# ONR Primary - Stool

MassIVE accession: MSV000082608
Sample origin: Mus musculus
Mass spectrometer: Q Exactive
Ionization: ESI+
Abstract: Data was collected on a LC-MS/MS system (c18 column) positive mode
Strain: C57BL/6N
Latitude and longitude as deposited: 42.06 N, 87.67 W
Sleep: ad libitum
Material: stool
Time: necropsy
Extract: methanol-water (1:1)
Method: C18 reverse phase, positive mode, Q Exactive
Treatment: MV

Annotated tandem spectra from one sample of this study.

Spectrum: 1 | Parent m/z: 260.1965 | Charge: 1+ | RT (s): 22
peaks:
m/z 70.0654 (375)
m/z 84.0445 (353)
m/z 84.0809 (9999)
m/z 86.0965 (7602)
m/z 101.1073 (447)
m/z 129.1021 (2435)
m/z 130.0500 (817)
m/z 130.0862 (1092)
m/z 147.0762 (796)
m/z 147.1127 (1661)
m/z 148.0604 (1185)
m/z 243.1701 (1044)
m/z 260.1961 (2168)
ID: Likely formula C12H25N3O3 ([M+H]+, ion C12H26N3O3+). Confidence 0.96.
Chance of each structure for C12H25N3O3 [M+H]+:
isoleucyl-lysine, CCC(C)C(N)C(=O)NC(CCCCN)C(=O)O, p=17%
leucyllysine, CC(C)CC(N)C(=O)NC(CCCCN)C(=O)O, p=10%
H-Lys-Leu-OH, CC(C)CC(NC(=O)C(N)CCCCN)C(=O)O, p=4%
Lysyl-Isoleucine, CCC(C)C(NC(=O)C(N)CCCCN)C(=O)O, p=4%
something else, p=65%
Peak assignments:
260.1961: precursor
243.1701: C12H23N2O3+ loss of NH3
147.1127: C6H15N2O2+
147.0762: C5H11N2O3+
130.0862: C6H12NO2+
130.0500: C5H8NO3+
129.1021: C6H13N2O+
101.1073: C5H13N2+
86.0965: C5H12N+
84.0809: C5H10N+

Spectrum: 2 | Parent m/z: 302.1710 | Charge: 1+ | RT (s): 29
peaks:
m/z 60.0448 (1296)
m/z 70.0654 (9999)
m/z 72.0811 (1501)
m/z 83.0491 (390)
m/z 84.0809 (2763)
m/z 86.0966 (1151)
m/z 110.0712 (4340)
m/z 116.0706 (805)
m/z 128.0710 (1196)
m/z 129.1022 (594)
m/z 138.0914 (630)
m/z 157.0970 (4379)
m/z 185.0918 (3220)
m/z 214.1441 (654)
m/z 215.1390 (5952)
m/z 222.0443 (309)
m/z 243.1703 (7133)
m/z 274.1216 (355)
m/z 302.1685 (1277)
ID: Likely formula C13H23N3O5 ([M+H]+, ion C13H24N3O5+). Confidence 0.99.
Peak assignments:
302.1685: precursor
243.1703: C12H23N2O3+ loss of CHNO2
215.1390: C10H19N2O3+ loss of C3H5NO2
214.1441: C11H20NO3+ loss of C2H4N2O2
185.0918: C8H13N2O3+
157.0970: C7H13N2O2+
138.0914: C8H12NO+
129.1022: C6H13N2O+
128.0710: C6H10NO2+
116.0706: C5H10NO2+
110.0712: C5H8N3+
86.0966: C5H12N+
84.0809: C5H10N+
72.0811: C4H10N+
70.0654: C4H8N+
60.0448: C2H6NO+

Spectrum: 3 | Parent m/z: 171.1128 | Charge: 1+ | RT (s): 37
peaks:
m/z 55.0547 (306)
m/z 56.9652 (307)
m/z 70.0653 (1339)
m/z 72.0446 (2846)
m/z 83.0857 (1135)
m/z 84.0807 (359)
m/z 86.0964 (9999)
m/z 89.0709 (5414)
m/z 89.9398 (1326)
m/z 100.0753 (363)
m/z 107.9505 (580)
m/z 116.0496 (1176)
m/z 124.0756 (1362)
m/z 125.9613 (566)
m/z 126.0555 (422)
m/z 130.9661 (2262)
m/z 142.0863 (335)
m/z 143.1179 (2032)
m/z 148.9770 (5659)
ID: Composition C8H15N2O2+; not identified further. Confidence 1.00.
Chance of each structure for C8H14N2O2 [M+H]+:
2-methyl-5-propan-2-yl-2,5-dihydropyrazine-3,6-diol, CC1N=C(O)C(C(C)C)N=C1O, p=6%
3-(2-methylpropyl)piperazine-2,5-dione, CC(C)CC1NC(=O)CNC1=O, p=4%
something else, p=90%
Peak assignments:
143.1179: C7H15N2O+ loss of CO
126.0555: C6H8NO2+ loss of C2H7N
124.0756: C7H10NO+ loss of CH5NO
89.0709: C3H9N2O+ loss of C5H6O
86.0964: C5H12N+ loss of C3H3NO2
83.0857: C6H11+ loss of C2H4N2O2
72.0446: C3H6NO+ loss of C5H9NO
70.0653: C4H8N+

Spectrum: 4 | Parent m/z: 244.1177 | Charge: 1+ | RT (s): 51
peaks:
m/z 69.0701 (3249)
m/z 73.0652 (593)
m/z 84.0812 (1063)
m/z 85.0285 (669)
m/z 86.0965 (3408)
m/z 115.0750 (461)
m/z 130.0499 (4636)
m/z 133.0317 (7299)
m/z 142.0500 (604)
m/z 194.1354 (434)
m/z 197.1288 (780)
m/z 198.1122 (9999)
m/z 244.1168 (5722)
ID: Composition C11H18NO5+; not identified further. Another ion of the same compound would help confirm this. Confidence 0.93.
Peak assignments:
244.1168: precursor
198.1122: C10H16NO3+ loss of CH2O2
142.0500: C6H8NO3+
130.0499: C5H8NO3+
115.0750: C6H11O2+
86.0965: C5H12N+
85.0285: C4H5O2+
84.0812: C5H10N+
73.0652: C4H9O+
69.0701: C5H9+

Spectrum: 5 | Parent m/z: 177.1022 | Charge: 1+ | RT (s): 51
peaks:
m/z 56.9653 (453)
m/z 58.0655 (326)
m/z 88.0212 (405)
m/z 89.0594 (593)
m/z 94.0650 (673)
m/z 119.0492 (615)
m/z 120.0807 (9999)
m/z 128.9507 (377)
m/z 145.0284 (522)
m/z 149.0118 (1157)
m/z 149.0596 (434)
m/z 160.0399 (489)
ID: Composition C10H13N2O+; not identified further. May be an in-source fragment. Confidence 0.96.
Peak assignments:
120.0807: C8H10N+ loss of C2H3NO
119.0492: C8H7O+ loss of C2H6N2
94.0650: C6H8N+ loss of C4H5NO

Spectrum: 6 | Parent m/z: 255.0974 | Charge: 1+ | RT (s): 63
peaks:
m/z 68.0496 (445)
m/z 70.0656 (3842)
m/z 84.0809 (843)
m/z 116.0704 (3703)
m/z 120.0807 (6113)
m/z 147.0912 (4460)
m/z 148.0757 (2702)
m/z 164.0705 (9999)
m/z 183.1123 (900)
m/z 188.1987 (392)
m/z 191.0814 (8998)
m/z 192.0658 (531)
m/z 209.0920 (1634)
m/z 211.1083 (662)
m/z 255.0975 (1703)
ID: Composition C11H15N2O5+; not identified further. Confidence 0.99.
Peak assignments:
255.0975: precursor
211.1083: C10H15N2O3+ loss of CO2
209.0920: C10H13N2O3+ loss of CH2O2
192.0658: C10H10NO3+ loss of CH5NO2
191.0814: C10H11N2O2+ loss of CH2O2 + H2O
183.1123: C9H15N2O2+ loss of C2O3
164.0705: C9H10NO2+ loss of C2H5NO3
148.0757: C9H10NO+
147.0912: C9H11N2+
120.0807: C8H10N+
116.0704: C5H10NO2+
84.0809: C5H10N+
70.0656: C4H8N+
68.0496: C4H6N+

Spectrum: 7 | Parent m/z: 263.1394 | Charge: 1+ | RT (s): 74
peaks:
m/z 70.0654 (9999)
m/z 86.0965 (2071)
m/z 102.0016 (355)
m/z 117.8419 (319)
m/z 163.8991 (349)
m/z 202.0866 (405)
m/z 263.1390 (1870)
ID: Likely formula C14H18N2O3 ([M+H]+, ion C14H19N2O3+). Confidence 0.95.
Chance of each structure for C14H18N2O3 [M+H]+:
Prolylyphenylalanine, O=C(O)C(Cc1ccccc1)NC(=O)C1CCCN1, p=40%
something else, p=60%
Peak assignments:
263.1390: precursor
202.0866: C12H12NO2+ loss of C2H7NO
86.0965: C5H12N+
70.0654: C4H8N+

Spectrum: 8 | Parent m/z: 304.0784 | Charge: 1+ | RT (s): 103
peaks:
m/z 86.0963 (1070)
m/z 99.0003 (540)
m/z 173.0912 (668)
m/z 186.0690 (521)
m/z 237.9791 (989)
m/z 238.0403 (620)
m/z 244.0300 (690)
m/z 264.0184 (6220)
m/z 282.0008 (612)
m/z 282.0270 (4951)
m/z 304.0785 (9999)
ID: No confident match or formula.

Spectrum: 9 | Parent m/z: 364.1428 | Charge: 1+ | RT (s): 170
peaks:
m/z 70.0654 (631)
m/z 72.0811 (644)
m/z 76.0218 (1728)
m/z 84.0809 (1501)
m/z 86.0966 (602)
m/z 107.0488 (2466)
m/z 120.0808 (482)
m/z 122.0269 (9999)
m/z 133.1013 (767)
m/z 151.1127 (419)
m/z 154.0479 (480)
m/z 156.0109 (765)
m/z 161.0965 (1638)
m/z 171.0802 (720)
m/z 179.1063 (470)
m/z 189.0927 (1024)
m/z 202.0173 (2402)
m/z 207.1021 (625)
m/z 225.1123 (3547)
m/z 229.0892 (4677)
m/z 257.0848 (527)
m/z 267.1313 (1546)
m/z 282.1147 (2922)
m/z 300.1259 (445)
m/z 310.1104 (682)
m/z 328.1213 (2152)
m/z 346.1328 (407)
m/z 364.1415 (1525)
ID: Likely formula C15H25NO7S ([M+H]+, ion C15H26NO7S+). Confidence 0.94.
Peak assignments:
364.1415: precursor
346.1328: C15H24NO6S+ loss of H2O
328.1213: C15H22NO5S+ loss of 2 H2O
310.1104: C15H20NO4S+ loss of 3 H2O
300.1259: C14H22NO4S+ loss of CH2O2 + H2O
282.1147: C14H20NO3S+ loss of CH6O4
257.0848: C12H17O4S+
229.0892: C11H17O3S+
225.1123: C12H17O4+
207.1021: C12H15O3+
202.0173: C7H8NO4S+
179.1063: C11H15O2+
171.0802: C12H11O+
161.0965: C11H13O+
156.0109: C6H6NO2S+
133.1013: C10H13+
122.0269: C3H8NO2S+
120.0808: C8H10N+
107.0488: C7H7O+
86.0966: C5H12N+
84.0809: C5H10N+
76.0218: C2H6NS+
72.0811: C4H10N+
70.0654: C4H8N+

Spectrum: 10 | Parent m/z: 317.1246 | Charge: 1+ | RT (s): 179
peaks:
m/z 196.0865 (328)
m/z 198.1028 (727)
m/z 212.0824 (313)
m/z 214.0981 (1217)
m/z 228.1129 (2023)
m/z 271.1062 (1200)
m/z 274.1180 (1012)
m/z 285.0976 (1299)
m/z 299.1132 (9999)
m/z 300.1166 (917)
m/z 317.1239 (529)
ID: Likely formula C15H16N4O4 ([M+H]+, ion C15H17N4O4+). Confidence 0.95.
Peak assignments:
317.1239: precursor
299.1132: C15H15N4O3+ loss of H2O
285.0976: C14H13N4O3+ loss of CH4O
274.1180: C14H16N3O3+ loss of HNCO
228.1129: C13H14N3O+ loss of C2H3NO3
214.0981: C12H12N3O+
198.1028: C12H12N3+

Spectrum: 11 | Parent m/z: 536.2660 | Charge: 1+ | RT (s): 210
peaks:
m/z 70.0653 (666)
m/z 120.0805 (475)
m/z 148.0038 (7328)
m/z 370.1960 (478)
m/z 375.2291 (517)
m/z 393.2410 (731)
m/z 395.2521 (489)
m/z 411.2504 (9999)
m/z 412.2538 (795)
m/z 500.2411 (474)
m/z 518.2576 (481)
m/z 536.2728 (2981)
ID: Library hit: CC(CCC(=O)NCCS(=O)(=O)O)C1CCC2C3C(O)CC4CC(=O)CCC4(C)C3CC(O)C12C; C26H43NO7S; [M+Na]+.
Peak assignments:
411.2504: C24H36NaO4+

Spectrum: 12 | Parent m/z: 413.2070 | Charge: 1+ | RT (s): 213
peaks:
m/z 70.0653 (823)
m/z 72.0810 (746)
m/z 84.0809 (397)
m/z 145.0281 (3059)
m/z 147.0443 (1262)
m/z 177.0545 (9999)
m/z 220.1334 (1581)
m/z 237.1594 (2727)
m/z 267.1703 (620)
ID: Likely formula C23H28N2O5 ([M+H]+, ion C23H29N2O5+). Confidence 0.91.
Chance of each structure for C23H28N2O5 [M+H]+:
COc1cc(C=CC(=O)NCCCCNC(=O)CCc2ccc(O)cc2)ccc1O (in silico), p=16%
COc1cc(C=CC(=O)N(CCCCN)C(=O)CCc2ccc(O)cc2)ccc1O (in silico), p=4%
something else, p=80%
Peak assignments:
267.1703: C14H23N2O3+
237.1594: C13H21N2O2+
220.1334: C13H18NO2+
177.0545: C10H9O3+
147.0443: C9H7O2+
145.0281: C9H5O2+
72.0810: C4H10N+
70.0653: C4H8N+

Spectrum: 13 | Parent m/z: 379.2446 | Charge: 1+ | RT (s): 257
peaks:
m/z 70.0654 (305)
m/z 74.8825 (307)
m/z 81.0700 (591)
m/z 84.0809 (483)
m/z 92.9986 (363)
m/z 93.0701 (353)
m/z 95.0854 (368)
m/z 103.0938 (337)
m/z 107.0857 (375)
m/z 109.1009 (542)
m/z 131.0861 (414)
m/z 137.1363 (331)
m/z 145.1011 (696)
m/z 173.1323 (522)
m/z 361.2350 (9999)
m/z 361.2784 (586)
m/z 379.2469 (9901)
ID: Likely formula C20H36O5 ([M+Na]+, ion C20H36NaO5+). Class: Prenol lipids. Confidence 0.92.
Peak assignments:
379.2469: precursor
361.2350: C20H34NaO4+ loss of H2O
173.1323: C13H17+
145.1011: C11H13+
131.0861: C10H11+
109.1009: C8H13+
81.0700: C6H9+

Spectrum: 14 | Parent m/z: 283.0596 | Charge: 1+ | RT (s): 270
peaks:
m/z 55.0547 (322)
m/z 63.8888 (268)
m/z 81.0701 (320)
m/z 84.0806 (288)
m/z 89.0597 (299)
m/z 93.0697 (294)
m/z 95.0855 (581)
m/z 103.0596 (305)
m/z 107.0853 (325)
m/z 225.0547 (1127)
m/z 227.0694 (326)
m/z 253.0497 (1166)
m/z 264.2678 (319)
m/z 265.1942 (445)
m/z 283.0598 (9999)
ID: Ion C16H11O5+; neutral C16H10O5, RDBE 12; structure open.
Peak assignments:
283.0598: precursor
253.0497: C15H9O4+ loss of CH2O
227.0694: C14H11O3+ loss of C2O2
225.0547: C14H9O3+ loss of C2H2O2

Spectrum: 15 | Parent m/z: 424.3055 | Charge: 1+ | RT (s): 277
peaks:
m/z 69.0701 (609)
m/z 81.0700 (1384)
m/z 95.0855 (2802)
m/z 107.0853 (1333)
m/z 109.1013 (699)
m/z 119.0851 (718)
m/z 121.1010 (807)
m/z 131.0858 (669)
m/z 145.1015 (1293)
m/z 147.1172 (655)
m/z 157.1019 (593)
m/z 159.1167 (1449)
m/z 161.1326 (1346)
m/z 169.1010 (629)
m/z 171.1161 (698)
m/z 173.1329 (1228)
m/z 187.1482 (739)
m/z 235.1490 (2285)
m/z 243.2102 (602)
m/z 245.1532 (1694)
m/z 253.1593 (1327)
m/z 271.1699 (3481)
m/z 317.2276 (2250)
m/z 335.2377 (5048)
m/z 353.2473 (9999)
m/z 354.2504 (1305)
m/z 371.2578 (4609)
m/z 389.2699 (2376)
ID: Composition C24H42NO5+; not identified further. Class: Steroids and steroid derivatives. Confidence 1.00.
Peak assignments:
389.2699: C24H37O4+ loss of H2O + NH3
371.2578: C24H35O3+ loss of 2 H2O + NH3
353.2473: C24H33O2+ loss of H9NO3
335.2377: C24H31O+ loss of H11NO4
243.2102: C18H27+
187.1482: C14H19+
173.1329: C13H17+
171.1161: C13H15+
169.1010: C13H13+
161.1326: C12H17+
159.1167: C12H15+
157.1019: C12H13+
147.1172: C11H15+
145.1015: C11H13+
131.0858: C10H11+
121.1010: C9H13+
119.0851: C9H11+
109.1013: C8H13+
107.0853: C8H11+
95.0855: C7H11+
81.0700: C6H9+
69.0701: C5H9+

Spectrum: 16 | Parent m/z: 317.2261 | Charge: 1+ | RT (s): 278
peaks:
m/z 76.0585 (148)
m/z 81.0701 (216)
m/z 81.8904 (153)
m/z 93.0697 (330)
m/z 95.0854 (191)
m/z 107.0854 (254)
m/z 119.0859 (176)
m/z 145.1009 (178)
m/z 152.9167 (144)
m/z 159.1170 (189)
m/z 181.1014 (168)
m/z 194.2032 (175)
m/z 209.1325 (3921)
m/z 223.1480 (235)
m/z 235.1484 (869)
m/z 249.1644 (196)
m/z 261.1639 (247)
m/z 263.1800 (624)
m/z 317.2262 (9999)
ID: Best ion formula, uncertain: C24H29+. Confidence 0.83.
Peak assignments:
317.2262: precursor
263.1800: C20H23+ loss of C4H6
261.1639: C20H21+ loss of C4H8
249.1644: C19H21+ loss of C5H8
235.1484: C18H19+ loss of C6H10
223.1480: C17H19+ loss of C7H10
209.1325: C16H17+
181.1014: C14H13+
159.1170: C12H15+
145.1009: C11H13+
119.0859: C9H11+
107.0854: C8H11+
95.0854: C7H11+
93.0697: C7H9+
81.0701: C6H9+

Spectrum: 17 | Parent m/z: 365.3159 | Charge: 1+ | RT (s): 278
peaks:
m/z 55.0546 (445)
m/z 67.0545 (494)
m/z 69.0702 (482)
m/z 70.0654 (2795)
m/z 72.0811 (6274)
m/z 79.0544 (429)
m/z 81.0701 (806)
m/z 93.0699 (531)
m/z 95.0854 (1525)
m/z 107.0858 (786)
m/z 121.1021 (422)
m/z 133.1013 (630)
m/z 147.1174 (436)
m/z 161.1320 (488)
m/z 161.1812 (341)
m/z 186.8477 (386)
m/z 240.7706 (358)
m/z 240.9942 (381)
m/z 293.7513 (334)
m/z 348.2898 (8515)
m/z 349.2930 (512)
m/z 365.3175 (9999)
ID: Composition C22H41N2O2+; not identified further. Confidence 0.99.
Peak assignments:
365.3175: precursor
348.2898: C22H38NO2+ loss of NH3
161.1320: C12H17+
147.1174: C11H15+
133.1013: C10H13+
121.1021: C9H13+
107.0858: C8H11+
95.0854: C7H11+
93.0699: C7H9+
81.0701: C6H9+
79.0544: C6H7+
72.0811: C4H10N+
70.0654: C4H8N+
69.0702: C5H9+
67.0545: C5H7+
55.0546: C4H7+

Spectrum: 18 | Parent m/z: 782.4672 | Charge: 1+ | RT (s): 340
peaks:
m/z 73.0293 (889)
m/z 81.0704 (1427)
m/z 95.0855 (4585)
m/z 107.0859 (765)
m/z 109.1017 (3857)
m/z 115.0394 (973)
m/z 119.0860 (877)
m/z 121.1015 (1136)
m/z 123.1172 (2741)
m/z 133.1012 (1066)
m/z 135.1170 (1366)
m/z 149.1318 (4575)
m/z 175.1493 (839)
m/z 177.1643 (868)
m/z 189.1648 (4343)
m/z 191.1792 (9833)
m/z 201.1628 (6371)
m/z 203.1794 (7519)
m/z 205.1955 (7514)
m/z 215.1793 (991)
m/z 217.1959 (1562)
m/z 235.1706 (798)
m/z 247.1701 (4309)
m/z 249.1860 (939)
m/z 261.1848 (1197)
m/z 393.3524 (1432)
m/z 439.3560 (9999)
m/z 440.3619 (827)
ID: Likely formula C41H64O13 ([M+NH4]+, ion C41H68NO13+). Confidence 1.00.
Chance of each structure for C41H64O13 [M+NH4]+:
Narcissiflorine, CC1(C)CCC2(C(=O)O)CCC3(C)C(=CCC4C5(C)CCC(OC6OC(C(=O)O)C(OC7OC(CO)C(O)C7O)C(O)C6O)C(C)(C)C5CCC43C)C2C1, p=16%
Momordin Ic, CC1(C)CCC2(C(=O)O)CCC3(C)C(=CCC4C5(C)CCC(OC6OC(C(=O)O)C(O)C(OC7OCC(O)C(O)C7O)C6O)C(C)(C)C5CCC43C)C2C1, p=11%
something else, p=73%
Peak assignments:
439.3560: C30H47O2+
393.3524: C29H45+
261.1848: C17H25O2+
247.1701: C16H23O2+
217.1959: C16H25+
215.1793: C16H23+
205.1955: C15H25+
203.1794: C15H23+
201.1628: C15H21+
191.1792: C14H23+
177.1643: C13H21+
149.1318: C11H17+
135.1170: C10H15+
133.1012: C10H13+
123.1172: C9H15+
121.1015: C9H13+
119.0860: C9H11+
115.0394: C5H7O3+
109.1017: C8H13+
107.0859: C8H11+
95.0855: C7H11+
81.0704: C6H9+
73.0293: C3H5O2+

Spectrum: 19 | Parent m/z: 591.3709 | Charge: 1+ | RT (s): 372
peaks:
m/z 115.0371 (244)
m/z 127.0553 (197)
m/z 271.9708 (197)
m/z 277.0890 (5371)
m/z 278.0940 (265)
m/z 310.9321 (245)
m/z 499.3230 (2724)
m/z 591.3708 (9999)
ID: Unknown.

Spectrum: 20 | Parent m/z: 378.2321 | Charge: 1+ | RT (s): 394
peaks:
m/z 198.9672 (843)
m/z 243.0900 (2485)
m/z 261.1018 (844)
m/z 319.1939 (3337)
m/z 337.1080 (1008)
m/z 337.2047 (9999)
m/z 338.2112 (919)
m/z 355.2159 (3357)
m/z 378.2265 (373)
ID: No confident match or formula.

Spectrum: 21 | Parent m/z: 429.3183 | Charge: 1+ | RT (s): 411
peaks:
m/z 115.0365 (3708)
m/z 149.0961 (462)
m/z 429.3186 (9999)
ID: Likely formula C22H46O6 ([M+Na]+, ion C22H46NaO6+). Confidence 0.96.
Peak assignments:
429.3186: precursor
149.0961: C10H13O+
115.0365: C3H8NaO3+

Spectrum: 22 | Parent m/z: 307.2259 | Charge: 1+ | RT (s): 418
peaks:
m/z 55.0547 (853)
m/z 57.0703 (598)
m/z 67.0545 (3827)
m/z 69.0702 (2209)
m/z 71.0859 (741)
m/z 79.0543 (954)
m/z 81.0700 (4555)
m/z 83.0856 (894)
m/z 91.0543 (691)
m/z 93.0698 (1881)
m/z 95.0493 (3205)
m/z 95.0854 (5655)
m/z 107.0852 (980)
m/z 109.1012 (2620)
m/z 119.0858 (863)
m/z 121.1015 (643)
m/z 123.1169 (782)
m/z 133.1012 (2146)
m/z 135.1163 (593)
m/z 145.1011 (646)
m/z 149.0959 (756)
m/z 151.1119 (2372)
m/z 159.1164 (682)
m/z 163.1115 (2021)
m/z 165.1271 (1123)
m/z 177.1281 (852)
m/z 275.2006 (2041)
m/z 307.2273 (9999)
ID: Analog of FA 18:3 methyl ester; mass difference +13.9793, +O -H2. Ion C19H31O3+, neutral C19H30O3. Probably CH2 oxidized to a carbonyl; the site is not known. Treat the relationship as a lead only.
Peak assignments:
307.2273: precursor
275.2006: C18H27O2+ loss of CH4O
177.1281: C12H17O+
163.1115: C11H15O+
159.1164: C12H15+
151.1119: C10H15O+
149.0959: C10H13O+
145.1011: C11H13+
135.1163: C10H15+
133.1012: C10H13+
123.1169: C9H15+
121.1015: C9H13+
119.0858: C9H11+
109.1012: C8H13+
107.0852: C8H11+
95.0854: C7H11+
95.0493: C6H7O+
93.0698: C7H9+
91.0543: C7H7+
83.0856: C6H11+
81.0700: C6H9+
79.0543: C6H7+
71.0859: C5H11+
69.0702: C5H9+
67.0545: C5H7+
57.0703: C4H9+
55.0547: C4H7+
